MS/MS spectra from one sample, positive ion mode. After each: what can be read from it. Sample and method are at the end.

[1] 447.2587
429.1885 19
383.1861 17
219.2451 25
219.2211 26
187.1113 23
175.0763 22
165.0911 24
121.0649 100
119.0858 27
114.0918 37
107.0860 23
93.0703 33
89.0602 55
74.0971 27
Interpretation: Composition C22H39O9+; not identified further. Another ion of the same compound would help confirm this. Confidence 0.94. tR 6.2 min.

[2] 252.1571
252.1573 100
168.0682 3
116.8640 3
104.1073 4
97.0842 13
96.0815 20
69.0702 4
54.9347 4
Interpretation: Composition C12H23NNaO3+; not identified further. Another ion of the same compound would help confirm this. Confidence 0.97. tR 6.0 min.

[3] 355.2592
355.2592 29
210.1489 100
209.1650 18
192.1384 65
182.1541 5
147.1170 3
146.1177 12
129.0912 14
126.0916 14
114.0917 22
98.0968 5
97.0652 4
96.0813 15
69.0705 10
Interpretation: Fragments: 210.1489 C12H20NO2+, 209.1650 C12H21N2O+, 192.1384 C12H18NO+, 129.0912 C7H13O2+, 114.0917 C6H12NO+, 96.0813 C6H10N+. Composition C19H35N2O4+; not identified further. Confidence 0.99. tR 6.2 min.

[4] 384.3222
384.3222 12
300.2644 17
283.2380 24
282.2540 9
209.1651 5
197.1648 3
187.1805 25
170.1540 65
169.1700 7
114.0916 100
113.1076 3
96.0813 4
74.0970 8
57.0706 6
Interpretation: C21H42N3O3+; most likely C21H41N3O3 as [M+H]+. No structure assigned. Likely class: Fatty Acyls. Confidence 0.99. tR 6.3 min.

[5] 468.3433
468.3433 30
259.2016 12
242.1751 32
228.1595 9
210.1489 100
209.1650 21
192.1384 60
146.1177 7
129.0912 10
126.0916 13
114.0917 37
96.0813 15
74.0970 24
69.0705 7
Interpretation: Ion formula probably C25H46N3O5+. Confidence 0.89. tR 6.3 min.

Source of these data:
Source given for the study: environmental samples
MS platform: Q Exactive HF
Preparation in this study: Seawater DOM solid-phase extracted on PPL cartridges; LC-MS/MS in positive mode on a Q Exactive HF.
Extract: PPL solid-phase extraction
Setting: incubation experiment E2
Method: LC-MS/MS positive mode, Q Exactive HF
Material: seawater dissolved organic matter
Data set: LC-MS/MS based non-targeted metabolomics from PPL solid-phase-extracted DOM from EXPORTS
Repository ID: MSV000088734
